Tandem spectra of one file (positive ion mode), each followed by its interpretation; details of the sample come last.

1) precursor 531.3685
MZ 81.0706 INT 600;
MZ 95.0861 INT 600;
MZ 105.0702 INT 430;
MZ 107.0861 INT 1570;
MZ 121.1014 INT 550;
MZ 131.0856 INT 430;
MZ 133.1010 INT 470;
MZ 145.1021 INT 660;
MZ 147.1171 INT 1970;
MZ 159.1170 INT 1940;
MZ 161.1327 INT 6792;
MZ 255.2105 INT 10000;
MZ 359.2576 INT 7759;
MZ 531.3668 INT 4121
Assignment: The ion is C32H51O6+. (p = 0.97). Collision energy 27.5.
Assigned peaks: 531.3668 C32H51O6+ precursor | 359.2576 C23H35O3+ | 255.2105 C19H27+ | 161.1327 C12H17+ | 159.1170 C12H15+ | 147.1171 C11H15+ | 145.1021 C11H13+ | 133.1010 C10H13+ | 131.0856 C10H11+ | 121.1014 C9H13+ | 107.0861 C8H11+ | 105.0702 C8H9+ | 95.0861 C7H11+ | 81.0706 C6H9+

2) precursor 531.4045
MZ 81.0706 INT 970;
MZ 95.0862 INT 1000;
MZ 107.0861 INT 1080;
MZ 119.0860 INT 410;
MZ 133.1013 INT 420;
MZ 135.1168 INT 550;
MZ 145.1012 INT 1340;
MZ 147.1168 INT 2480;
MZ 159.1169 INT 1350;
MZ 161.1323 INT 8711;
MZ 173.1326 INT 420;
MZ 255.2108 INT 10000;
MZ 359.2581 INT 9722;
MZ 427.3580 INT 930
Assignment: The ion is C33H55O5+. Likely class: Prenol lipids. (p = 0.99). Collision energy 27.5.
Assigned peaks: 427.3580 C29H47O2+ | 359.2581 C23H35O3+ | 255.2108 C19H27+ | 173.1326 C13H17+ | 161.1323 C12H17+ | 159.1169 C12H15+ | 147.1168 C11H15+ | 145.1012 C11H13+ | 135.1168 C10H15+ | 133.1013 C10H13+ | 119.0860 C9H11+ | 107.0861 C8H11+ | 95.0862 C7H11+ | 81.0706 C6H9+

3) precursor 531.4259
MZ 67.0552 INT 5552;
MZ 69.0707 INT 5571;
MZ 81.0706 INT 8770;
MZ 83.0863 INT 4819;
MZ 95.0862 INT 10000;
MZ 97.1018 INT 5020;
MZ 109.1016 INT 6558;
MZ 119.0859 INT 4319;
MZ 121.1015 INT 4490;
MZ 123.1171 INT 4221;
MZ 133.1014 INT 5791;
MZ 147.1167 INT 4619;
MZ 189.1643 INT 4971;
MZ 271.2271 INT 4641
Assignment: C30H59O7+; most likely C30H58O7 as [M+H]+. No structure assigned. (p = 0.93). Collision energy 27.5.
Assigned peaks: 271.2271 C16H31O3+ | 189.1643 C14H21+ | 147.1167 C11H15+ | 133.1014 C10H13+ | 123.1171 C9H15+ | 121.1015 C9H13+ | 119.0859 C9H11+ | 109.1016 C8H13+ | 97.1018 C7H13+ | 95.0862 C7H11+ | 83.0863 C6H11+ | 81.0706 C6H9+ | 69.0707 C5H9+ | 67.0552 C5H7+

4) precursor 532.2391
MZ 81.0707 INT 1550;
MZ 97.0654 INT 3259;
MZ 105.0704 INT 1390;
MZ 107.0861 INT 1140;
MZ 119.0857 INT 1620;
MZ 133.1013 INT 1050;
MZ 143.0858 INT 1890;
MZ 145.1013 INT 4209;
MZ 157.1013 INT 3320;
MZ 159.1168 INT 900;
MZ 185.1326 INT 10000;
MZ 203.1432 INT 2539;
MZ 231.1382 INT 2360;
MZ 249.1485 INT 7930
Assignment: C24H38NO12+; most likely C24H34O12 as [M+NH4]+. No structure assigned. (p = 0.91). Collision energy 27.5.
Assigned peaks: 249.1485 C15H21O3+ | 231.1382 C15H19O2+ | 203.1432 C14H19O+ | 185.1326 C14H17+ | 159.1168 C12H15+ | 157.1013 C12H13+ | 145.1013 C11H13+ | 143.0858 C11H11+ | 133.1013 C10H13+ | 119.0857 C9H11+ | 107.0861 C8H11+ | 105.0704 C8H9+ | 97.0654 C6H9O+ | 81.0707 C6H9+

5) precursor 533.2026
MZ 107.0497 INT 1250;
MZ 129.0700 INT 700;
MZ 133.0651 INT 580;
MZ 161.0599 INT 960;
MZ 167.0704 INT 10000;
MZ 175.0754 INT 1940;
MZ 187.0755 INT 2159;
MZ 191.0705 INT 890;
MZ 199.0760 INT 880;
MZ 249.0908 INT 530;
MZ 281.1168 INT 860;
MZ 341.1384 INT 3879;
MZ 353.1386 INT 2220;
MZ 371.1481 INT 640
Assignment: Level 3: related to the [M+H-H2O]+ ion of Dehydrodiconiferyl alcohol 4-O-beta-D-glucopyranoside, COc1cc(C2Oc3c(OC)cc(C=CCO)cc3C2CO)ccc1OC1OC(CO)C(O)C(O)C1O, with +CH2O (+30.0106 Da). (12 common, 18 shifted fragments) That gives C27H33O11+. The formula is firmer than the structure. Collision energy 27.5.
Assigned peaks: 353.1386 C21H21O5+ | 341.1384 C20H21O5+ | 281.1168 C18H17O3+ | 249.0908 C17H13O2+ | 199.0760 C13H11O2+ | 191.0705 C11H11O3+ | 187.0755 C12H11O2+ | 175.0754 C11H11O2+ | 167.0704 C9H11O3+ | 161.0599 C10H9O2+ | 133.0651 C9H9O+ | 129.0700 C10H9+

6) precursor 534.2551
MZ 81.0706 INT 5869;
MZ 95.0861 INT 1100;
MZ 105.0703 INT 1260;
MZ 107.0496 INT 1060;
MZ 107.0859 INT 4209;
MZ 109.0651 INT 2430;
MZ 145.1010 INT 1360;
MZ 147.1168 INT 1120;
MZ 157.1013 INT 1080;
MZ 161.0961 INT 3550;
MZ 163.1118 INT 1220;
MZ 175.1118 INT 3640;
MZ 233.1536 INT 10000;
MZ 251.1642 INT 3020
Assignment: Ion formula probably C24H40NO12+. (p = 0.81). Collision energy 27.5.
Assigned peaks: 251.1642 C15H23O3+ | 233.1536 C15H21O2+ | 175.1118 C12H15O+ | 163.1118 C11H15O+ | 161.0961 C11H13O+ | 157.1013 C12H13+ | 147.1168 C11H15+ | 145.1010 C11H13+ | 109.0651 C7H9O+ | 107.0859 C8H11+ | 107.0496 C7H7O+ | 105.0703 C8H9+ | 95.0861 C7H11+ | 81.0706 C6H9+

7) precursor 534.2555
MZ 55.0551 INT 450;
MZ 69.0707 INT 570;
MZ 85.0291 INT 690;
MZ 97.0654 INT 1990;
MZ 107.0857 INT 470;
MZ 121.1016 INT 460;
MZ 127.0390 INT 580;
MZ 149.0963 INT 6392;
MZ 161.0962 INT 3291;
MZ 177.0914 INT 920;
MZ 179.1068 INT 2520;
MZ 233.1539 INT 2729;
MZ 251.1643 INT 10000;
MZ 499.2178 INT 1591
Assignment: C24H40NO12+; most likely C24H36O12 as [M+NH4]+. No structure assigned. Likely class: Prenol lipids. (p = 0.98). Collision energy 27.5.
Assigned peaks: 499.2178 C24H35O11+ (loss of H2O + NH3) | 251.1643 C15H23O3+ | 233.1539 C15H21O2+ | 179.1068 C11H15O2+ | 177.0914 C11H13O2+ | 161.0962 C11H13O+ | 149.0963 C10H13O+ | 127.0390 C6H7O3+ | 121.1016 C9H13+ | 107.0857 C8H11+ | 97.0654 C6H9O+ | 85.0291 C4H5O2+ | 69.0707 C5H9+ | 55.0551 C4H7+

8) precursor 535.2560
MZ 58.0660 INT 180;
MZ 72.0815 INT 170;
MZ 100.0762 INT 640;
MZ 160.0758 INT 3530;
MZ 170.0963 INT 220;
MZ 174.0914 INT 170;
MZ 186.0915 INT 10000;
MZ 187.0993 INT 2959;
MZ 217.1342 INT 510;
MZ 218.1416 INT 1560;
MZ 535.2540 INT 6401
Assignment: Unassigned. Collision energy 27.5.

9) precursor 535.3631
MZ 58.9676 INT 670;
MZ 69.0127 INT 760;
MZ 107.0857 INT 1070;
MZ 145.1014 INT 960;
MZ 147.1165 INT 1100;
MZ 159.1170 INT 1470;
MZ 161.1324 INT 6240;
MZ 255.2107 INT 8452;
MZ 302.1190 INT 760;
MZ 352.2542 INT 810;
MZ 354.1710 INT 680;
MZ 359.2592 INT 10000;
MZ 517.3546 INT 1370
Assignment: The ion is C31H51O7+. (p = 0.96). Collision energy 27.5.
Assigned peaks: 517.3546 C31H49O6+ (loss of H2O) | 359.2592 C23H35O3+ | 255.2107 C19H27+ | 161.1324 C12H17+ | 159.1170 C12H15+ | 147.1165 C11H15+ | 145.1014 C11H13+ | 107.0857 C8H11+

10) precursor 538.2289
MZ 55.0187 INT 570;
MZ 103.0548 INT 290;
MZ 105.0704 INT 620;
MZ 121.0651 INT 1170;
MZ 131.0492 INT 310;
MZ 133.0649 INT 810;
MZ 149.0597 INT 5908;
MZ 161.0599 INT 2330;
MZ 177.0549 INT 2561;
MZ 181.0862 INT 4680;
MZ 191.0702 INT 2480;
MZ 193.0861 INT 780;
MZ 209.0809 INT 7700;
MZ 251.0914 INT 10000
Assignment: C26H36NO11+; most likely C26H32O11 as [M+NH4]+. No structure assigned. (p = 1.00). Collision energy 27.5.
Assigned peaks: 251.0914 C13H15O5+ | 209.0809 C11H13O4+ | 193.0861 C11H13O3+ | 191.0702 C11H11O3+ | 181.0862 C10H13O3+ | 177.0549 C10H9O3+ | 161.0599 C10H9O2+ | 149.0597 C9H9O2+ | 133.0649 C9H9O+ | 121.0651 C8H9O+ | 105.0704 C8H9+ | 55.0187 C3H3O+

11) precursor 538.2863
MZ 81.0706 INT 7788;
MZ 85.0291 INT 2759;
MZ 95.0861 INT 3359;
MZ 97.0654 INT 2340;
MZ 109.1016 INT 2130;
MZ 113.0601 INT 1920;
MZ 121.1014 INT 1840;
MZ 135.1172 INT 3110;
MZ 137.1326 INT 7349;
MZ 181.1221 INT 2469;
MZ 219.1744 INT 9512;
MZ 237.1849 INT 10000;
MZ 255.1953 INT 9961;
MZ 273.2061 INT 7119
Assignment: Ion formula probably C24H44NO12+. (p = 0.89). Collision energy 27.5.
Assigned peaks: 273.2061 C15H29O4+ | 255.1953 C15H27O3+ | 237.1849 C15H25O2+ | 219.1744 C15H23O+ | 181.1221 C11H17O2+ | 137.1326 C10H17+ | 135.1172 C10H15+ | 121.1014 C9H13+ | 113.0601 C6H9O2+ | 109.1016 C8H13+ | 97.0654 C6H9O+ | 95.0861 C7H11+ | 85.0291 C4H5O2+ | 81.0706 C6H9+

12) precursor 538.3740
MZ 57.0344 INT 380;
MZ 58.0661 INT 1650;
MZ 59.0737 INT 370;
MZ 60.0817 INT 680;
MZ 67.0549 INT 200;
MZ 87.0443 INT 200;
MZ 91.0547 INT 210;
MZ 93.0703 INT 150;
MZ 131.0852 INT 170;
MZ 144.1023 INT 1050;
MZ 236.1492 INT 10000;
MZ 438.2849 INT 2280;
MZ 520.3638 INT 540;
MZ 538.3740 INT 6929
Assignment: Ion formula probably C30H52NO7+. (p = 0.61). Collision energy 27.5.
Assigned peaks: 538.3740 C30H52NO7+ precursor | 520.3638 C30H50NO6+ (loss of H2O) | 438.2849 C24H40NO6+ | 236.1492 C10H22NO5+ | 144.1023 C7H14NO2+ | 60.0817 C3H10N+ | 58.0661 C3H8N+

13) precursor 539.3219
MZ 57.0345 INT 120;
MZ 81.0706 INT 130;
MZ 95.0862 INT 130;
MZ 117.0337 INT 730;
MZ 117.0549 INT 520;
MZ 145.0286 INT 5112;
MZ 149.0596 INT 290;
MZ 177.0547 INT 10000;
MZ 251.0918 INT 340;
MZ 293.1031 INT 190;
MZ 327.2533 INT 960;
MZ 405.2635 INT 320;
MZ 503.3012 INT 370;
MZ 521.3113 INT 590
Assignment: Ion formula probably C29H47O9+. (p = 0.51). Collision energy 27.5.
Assigned peaks: 521.3113 C29H45O8+ (loss of H2O) | 327.2533 C19H35O4+ | 177.0547 C10H9O3+ | 145.0286 C9H5O2+ | 117.0549 C5H9O3+ | 117.0337 C8H5O+

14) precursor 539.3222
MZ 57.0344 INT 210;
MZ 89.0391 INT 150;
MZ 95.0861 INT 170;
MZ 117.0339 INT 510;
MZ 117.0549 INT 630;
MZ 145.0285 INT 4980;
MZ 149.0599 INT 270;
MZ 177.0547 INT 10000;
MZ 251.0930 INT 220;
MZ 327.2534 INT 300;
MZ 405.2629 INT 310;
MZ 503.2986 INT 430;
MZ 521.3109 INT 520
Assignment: Ion formula probably C29H47O9+. (p = 0.51). Collision energy 27.5.
Assigned peaks: 521.3109 C29H45O8+ (loss of H2O) | 177.0547 C10H9O3+ | 145.0285 C9H5O2+ | 117.0549 C5H9O3+ | 117.0339 C8H5O+

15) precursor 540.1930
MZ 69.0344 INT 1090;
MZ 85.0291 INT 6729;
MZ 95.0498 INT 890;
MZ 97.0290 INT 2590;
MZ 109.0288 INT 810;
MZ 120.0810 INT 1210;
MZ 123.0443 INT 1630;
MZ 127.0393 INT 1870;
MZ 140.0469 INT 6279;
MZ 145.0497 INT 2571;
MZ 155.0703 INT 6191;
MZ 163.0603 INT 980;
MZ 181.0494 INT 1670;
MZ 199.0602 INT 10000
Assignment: The ion is C21H34NO15+. Likely class: Tannins. (p = 1.00). Collision energy 27.5.
Assigned peaks: 199.0602 C9H11O5+ | 181.0494 C9H9O4+ | 163.0603 C6H11O5+ | 155.0703 C8H11O3+ | 145.0497 C6H9O4+ | 140.0469 C7H8O3+• | 127.0393 C6H7O3+ | 123.0443 C7H7O2+ | 109.0288 C6H5O2+ | 97.0290 C5H5O2+ | 95.0498 C6H7O+ | 85.0291 C4H5O2+ | 69.0344 C4H5O+

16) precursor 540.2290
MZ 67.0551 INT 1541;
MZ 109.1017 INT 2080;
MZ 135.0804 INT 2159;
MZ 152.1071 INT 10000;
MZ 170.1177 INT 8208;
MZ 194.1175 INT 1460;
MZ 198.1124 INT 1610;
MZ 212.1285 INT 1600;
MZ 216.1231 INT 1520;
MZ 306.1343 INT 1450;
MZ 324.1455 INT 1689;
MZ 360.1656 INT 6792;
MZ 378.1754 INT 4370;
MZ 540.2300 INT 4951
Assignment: Ion formula probably C22H38NO14+. (p = 0.58). Collision energy 27.5.
Assigned peaks: 540.2300 C22H38NO14+ precursor | 378.1754 C16H28NO9+ | 360.1656 C16H26NO8+ | 216.1231 C10H18NO4+ | 212.1285 C11H18NO3+ | 198.1124 C10H16NO3+ | 194.1175 C11H16NO2+ | 170.1177 C9H16NO2+ | 152.1071 C9H14NO+ | 135.0804 C9H11O+ | 109.1017 C8H13+ | 67.0551 C5H7+

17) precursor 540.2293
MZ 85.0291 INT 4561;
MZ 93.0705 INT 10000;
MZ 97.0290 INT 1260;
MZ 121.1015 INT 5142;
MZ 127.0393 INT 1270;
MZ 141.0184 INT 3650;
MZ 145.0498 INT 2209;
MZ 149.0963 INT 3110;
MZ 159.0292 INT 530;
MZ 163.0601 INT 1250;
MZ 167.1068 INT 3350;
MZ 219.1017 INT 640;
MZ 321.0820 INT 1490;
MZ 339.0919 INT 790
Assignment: C22H38NO14+; most likely C22H34O14 as [M+NH4]+. No structure assigned. (p = 0.95). Collision energy 27.5.
Assigned peaks: 339.0919 C12H19O11+ | 321.0820 C12H17O10+ | 219.1017 C13H15O3+ | 167.1068 C10H15O2+ | 163.0601 C6H11O5+ | 159.0292 C6H7O5+ | 149.0963 C10H13O+ | 145.0498 C6H9O4+ | 141.0184 C6H5O4+ | 127.0393 C6H7O3+ | 121.1015 C9H13+ | 97.0290 C5H5O2+ | 93.0705 C7H9+ | 85.0291 C4H5O2+

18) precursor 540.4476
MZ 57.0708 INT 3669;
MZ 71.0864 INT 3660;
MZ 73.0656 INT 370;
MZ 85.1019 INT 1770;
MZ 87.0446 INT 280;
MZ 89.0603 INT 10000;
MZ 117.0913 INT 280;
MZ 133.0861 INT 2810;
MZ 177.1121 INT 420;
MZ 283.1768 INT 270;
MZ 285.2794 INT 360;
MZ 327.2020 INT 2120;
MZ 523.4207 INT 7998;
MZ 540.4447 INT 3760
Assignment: C28H62NO8+; most likely C28H58O8 as [M+NH4]+. No structure assigned. Likely class: Organooxygen compounds. (p = 0.94). Collision energy 27.5.
Assigned peaks: 540.4447 C28H62NO8+ precursor | 523.4207 C28H59O8+ (loss of NH3) | 327.2020 C14H31O8+ | 85.1019 C6H13+ | 71.0864 C5H11+ | 57.0708 C4H9+
Ranked candidates for C28H58O8 [M+NH4]+: 0.53 CCCCCCCCCCCCCCOCCOCCOCCOCCOCCOCCOCCO | 0.47 other

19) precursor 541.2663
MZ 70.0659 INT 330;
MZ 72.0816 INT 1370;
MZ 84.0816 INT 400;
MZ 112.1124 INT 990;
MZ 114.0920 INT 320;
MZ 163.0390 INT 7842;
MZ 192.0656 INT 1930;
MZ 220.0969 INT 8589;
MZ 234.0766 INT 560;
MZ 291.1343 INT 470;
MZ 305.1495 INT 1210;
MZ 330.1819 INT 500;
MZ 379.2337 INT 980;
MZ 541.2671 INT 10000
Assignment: C28H37N4O7+; most likely C28H36N4O7 as [M+H]+. No structure assigned. (p = 0.98). Collision energy 27.5.
Assigned peaks: 541.2671 C28H37N4O7+ precursor | 379.2337 C19H31N4O4+ | 330.1819 C18H24N3O3+ | 305.1495 C16H21N2O4+ | 291.1343 C15H19N2O4+ | 234.0766 C12H12NO4+ | 220.0969 C12H14NO3+ | 192.0656 C10H10NO3+ | 163.0390 C9H7O3+ | 112.1124 C7H14N+ | 84.0816 C5H10N+ | 72.0816 C4H10N+

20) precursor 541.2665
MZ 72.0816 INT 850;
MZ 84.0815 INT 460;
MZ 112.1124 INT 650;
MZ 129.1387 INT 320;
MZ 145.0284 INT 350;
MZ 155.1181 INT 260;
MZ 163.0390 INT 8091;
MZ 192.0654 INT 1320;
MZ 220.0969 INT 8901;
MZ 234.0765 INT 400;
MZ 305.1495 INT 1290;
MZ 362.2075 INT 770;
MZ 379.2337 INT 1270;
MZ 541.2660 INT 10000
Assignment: C28H37N4O7+; most likely C28H36N4O7 as [M+H]+. No structure assigned. (p = 0.98). Collision energy 27.5.
Assigned peaks: 541.2660 C28H37N4O7+ precursor | 379.2337 C19H31N4O4+ | 362.2075 C19H28N3O4+ | 305.1495 C16H21N2O4+ | 234.0765 C12H12NO4+ | 220.0969 C12H14NO3+ | 192.0654 C10H10NO3+ | 163.0390 C9H7O3+ | 112.1124 C7H14N+ | 84.0815 C5H10N+ | 72.0816 C4H10N+

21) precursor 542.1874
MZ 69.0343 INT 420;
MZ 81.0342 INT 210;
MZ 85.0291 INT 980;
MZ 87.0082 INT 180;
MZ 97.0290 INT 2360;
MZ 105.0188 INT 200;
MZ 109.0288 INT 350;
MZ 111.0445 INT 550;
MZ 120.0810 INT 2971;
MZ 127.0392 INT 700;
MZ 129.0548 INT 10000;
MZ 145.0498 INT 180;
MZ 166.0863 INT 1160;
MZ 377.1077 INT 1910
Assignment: Ion formula probably C24H32NO13+. (p = 0.88). Collision energy 27.5.
Assigned peaks: 377.1077 C15H21O11+ | 166.0863 C9H12NO2+ | 129.0548 C6H9O3+ | 127.0392 C6H7O3+ | 111.0445 C6H7O2+ | 97.0290 C5H5O2+ | 85.0291 C4H5O2+ | 69.0343 C4H5O+

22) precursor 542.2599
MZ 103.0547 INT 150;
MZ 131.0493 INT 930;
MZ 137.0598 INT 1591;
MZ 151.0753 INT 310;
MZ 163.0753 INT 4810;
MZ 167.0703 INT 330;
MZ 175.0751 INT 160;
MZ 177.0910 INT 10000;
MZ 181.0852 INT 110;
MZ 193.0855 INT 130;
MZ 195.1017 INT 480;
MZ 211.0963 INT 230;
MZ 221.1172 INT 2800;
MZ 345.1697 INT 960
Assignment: C26H40NO11+; most likely C26H36O11 as [M+NH4]+. No structure assigned. (p = 0.98). Collision energy 27.5.
Assigned peaks: 345.1697 C20H25O5+ | 221.1172 C13H17O3+ | 195.1017 C11H15O3+ | 177.0910 C11H13O2+ | 163.0753 C10H11O2+ | 137.0598 C8H9O2+ | 131.0493 C9H7O+

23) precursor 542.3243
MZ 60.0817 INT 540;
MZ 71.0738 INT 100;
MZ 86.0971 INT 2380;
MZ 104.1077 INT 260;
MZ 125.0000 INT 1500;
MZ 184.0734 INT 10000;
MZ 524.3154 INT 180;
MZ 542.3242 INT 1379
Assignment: [M+H]+ of LPC 20:5, C28H48NO7P (rule-based lipid annotation). Collision energy 27.5.
Assigned peaks: 542.3242 C28H49NO7P+ precursor | 184.0734 C5H15NO4P+ | 125.0000 C2H6O4P+ | 86.0971 C5H12N+ | 60.0817 C3H10N+

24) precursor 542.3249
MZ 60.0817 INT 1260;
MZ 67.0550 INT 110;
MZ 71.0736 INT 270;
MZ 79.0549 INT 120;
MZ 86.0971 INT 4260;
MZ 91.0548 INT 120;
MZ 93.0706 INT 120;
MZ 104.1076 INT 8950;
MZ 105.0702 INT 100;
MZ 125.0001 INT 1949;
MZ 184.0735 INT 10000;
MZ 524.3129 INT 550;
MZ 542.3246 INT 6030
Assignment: Level 3: LPC 20:5 | C28H48NO7P | [M+H]+. Collision energy 27.5.
Assigned peaks: 542.3246 C28H49NO7P+ precursor | 524.3129 C28H47NO6P+ (loss of H2O) | 184.0735 C5H15NO4P+ | 125.0001 C2H6O4P+ | 104.1076 C5H14NO+ | 86.0971 C5H12N+ | 60.0817 C3H10N+

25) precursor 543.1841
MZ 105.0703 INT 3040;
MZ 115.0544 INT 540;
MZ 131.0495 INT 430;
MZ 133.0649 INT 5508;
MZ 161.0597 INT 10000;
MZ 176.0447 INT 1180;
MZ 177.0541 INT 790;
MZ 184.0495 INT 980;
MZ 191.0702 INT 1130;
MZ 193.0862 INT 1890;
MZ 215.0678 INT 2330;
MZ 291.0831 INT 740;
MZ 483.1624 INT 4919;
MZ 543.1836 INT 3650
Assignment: C26H32NaO11+; most likely C26H32O11 as [M+Na]+. No structure assigned. (p = 0.99). Collision energy 27.5.
Assigned peaks: 543.1836 C26H32NaO11+ precursor | 483.1624 C24H28NaO9+ (loss of C2H4O2) | 215.0678 C11H12NaO3+ | 193.0862 C11H13O3+ | 191.0702 C11H11O3+ | 177.0541 C10H9O3+ | 176.0447 C8H9NaO3+• | 161.0597 C10H9O2+ | 133.0649 C9H9O+ | 131.0495 C9H7O+ | 115.0544 C9H7+ | 105.0703 C8H9+
Ranked candidates for C26H32O11 [M+Na]+: 0.13 COc1cc(C(O)C(COC(C)=O)Oc2c(OC)cc(C=CCOC(C)=O)cc2OC)cc(OC)c1O (in silico) | 0.87 other

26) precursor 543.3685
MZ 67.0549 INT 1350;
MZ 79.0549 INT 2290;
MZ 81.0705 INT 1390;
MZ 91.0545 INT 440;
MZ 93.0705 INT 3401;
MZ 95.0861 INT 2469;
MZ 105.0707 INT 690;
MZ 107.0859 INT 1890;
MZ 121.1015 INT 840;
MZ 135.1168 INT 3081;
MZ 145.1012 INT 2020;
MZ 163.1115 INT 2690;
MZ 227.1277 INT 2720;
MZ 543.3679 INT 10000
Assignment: The ion is C33H51O6+. (p = 0.94). Collision energy 27.5.
Assigned peaks: 543.3679 C33H51O6+ precursor | 227.1277 C12H19O4+ | 163.1115 C11H15O+ | 145.1012 C11H13+ | 135.1168 C10H15+ | 121.1015 C9H13+ | 107.0859 C8H11+ | 105.0707 C8H9+ | 95.0861 C7H11+ | 93.0705 C7H9+ | 91.0545 C7H7+ | 81.0705 C6H9+ | 79.0549 C6H7+ | 67.0549 C5H7+

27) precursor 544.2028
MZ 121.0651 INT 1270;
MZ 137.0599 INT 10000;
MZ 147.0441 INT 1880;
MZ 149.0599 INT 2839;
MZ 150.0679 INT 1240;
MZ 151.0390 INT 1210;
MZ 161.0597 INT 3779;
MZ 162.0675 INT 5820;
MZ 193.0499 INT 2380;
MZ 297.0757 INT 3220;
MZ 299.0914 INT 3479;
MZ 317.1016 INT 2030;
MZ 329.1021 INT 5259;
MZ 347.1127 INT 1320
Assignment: C24H34NO13+; most likely C24H30O13 as [M+NH4]+. No structure assigned. Likely class: Lignan glycosides. (p = 0.99). Collision energy 27.5.
Assigned peaks: 347.1127 C18H19O7+ | 317.1016 C17H17O6+ | 299.0914 C17H15O5+ | 297.0757 C17H13O5+ | 193.0499 C10H9O4+ | 162.0675 C10H10O2+• | 161.0597 C10H9O2+ | 151.0390 C8H7O3+ | 150.0679 C9H10O2+• | 149.0599 C9H9O2+ | 147.0441 C9H7O2+ | 137.0599 C8H9O2+ | 121.0651 C8H9O+

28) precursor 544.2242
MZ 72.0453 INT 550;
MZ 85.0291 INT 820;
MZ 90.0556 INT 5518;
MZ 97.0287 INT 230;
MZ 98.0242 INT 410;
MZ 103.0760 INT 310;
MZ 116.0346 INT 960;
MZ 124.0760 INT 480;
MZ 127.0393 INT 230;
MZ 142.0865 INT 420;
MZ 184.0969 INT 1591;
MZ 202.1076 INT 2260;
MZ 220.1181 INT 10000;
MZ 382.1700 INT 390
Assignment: The ion is C21H38NO15+. Likely class: Fatty Acyls. (p = 0.99). Collision energy 27.5.
Assigned peaks: 220.1181 C9H18NO5+ | 202.1076 C9H16NO4+ | 184.0969 C9H14NO3+ | 142.0865 C7H12NO2+ | 124.0760 C7H10NO+ | 116.0346 C4H6NO3+ | 98.0242 C4H4NO2+ | 90.0556 C3H8NO2+ | 85.0291 C4H5O2+ | 72.0453 C3H6NO+

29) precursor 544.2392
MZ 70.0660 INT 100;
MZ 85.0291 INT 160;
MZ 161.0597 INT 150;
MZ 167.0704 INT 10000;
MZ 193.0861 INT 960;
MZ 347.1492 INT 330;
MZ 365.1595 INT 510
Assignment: The ion is C25H38NO12+. (p = 0.90). Collision energy 27.5.
Assigned peaks: 365.1595 C19H25O7+ | 193.0861 C11H13O3+ | 167.0704 C9H11O3+
Ranked candidates for C25H34O12 [M+NH4]+: 0.14 CCC1C(OC2OC(CO)C(O)C(O)C2O)OC=C(C(=O)OC)C1CC(=O)OCCc1ccc(O)cc1 | 0.86 other

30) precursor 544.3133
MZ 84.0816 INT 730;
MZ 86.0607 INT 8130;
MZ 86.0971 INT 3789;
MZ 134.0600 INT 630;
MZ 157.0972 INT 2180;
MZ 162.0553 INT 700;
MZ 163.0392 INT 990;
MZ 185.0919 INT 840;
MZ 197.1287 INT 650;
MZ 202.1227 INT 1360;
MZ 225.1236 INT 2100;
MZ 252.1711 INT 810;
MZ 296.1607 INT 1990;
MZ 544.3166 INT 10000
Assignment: C28H42N5O6+; most likely C28H41N5O6 as [M+H]+. No structure assigned. (p = 0.94). Collision energy 27.5.
Assigned peaks: 544.3166 C28H42N5O6+ precursor | 296.1607 C14H22N3O4+ | 252.1711 C13H22N3O2+ | 225.1236 C11H17N2O3+ | 202.1227 C13H16NO+ | 197.1287 C10H17N2O2+ | 185.0919 C8H13N2O3+ | 163.0392 C9H7O3+ | 162.0553 C9H8NO2+ | 157.0972 C7H13N2O2+ | 134.0600 C8H8NO+ | 86.0971 C5H12N+ | 86.0607 C4H8NO+ | 84.0816 C5H10N+

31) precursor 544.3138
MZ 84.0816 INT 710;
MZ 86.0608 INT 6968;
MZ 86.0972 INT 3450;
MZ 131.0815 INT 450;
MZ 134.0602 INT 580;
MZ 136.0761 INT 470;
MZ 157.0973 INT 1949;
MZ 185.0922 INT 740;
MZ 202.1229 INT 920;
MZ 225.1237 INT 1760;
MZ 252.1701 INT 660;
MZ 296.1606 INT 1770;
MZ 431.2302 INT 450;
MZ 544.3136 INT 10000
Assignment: C28H42N5O6+; most likely C28H41N5O6 as [M+H]+. No structure assigned. (p = 0.95). Collision energy 27.5.
Assigned peaks: 544.3136 C28H42N5O6+ precursor | 431.2302 C22H31N4O5+ | 296.1606 C14H22N3O4+ | 252.1701 C13H22N3O2+ | 225.1237 C11H17N2O3+ | 202.1229 C13H16NO+ | 185.0922 C8H13N2O3+ | 157.0973 C7H13N2O2+ | 136.0761 C8H10NO+ | 134.0602 C8H8NO+ | 131.0815 C5H11N2O2+ | 86.0972 C5H12N+ | 86.0608 C4H8NO+ | 84.0816 C5H10N+

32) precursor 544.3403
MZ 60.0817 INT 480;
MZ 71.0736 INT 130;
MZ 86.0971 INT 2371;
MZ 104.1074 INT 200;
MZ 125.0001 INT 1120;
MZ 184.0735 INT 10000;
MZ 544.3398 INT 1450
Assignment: Fragments are those of a lysophosphatidylcholine. Mass fits LPC 20:4, C28H50NO7P, as [M+H]+. Collision energy 27.5.
Assigned peaks: 544.3398 C28H51NO7P+ precursor | 184.0735 C5H15NO4P+ | 125.0001 C2H6O4P+ | 86.0971 C5H12N+ | 60.0817 C3H10N+

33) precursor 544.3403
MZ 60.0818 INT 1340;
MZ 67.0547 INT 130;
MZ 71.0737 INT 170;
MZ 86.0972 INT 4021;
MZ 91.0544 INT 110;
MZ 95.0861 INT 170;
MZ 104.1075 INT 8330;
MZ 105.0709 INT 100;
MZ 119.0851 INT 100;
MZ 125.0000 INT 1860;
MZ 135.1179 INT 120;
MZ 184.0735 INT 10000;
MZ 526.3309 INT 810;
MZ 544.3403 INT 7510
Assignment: Fragments are those of a lysophosphatidylcholine. Mass fits LPC 20:4, C28H50NO7P, as [M+H]+. Collision energy 27.5.
Assigned peaks: 544.3403 C28H51NO7P+ precursor | 526.3309 C28H49NO6P+ (loss of H2O) | 184.0735 C5H15NO4P+ | 125.0000 C2H6O4P+ | 104.1075 C5H14NO+ | 86.0972 C5H12N+ | 60.0818 C3H10N+

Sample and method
Study organism: Selaginella moellendorffii
MS platform: Q Exactive
Project: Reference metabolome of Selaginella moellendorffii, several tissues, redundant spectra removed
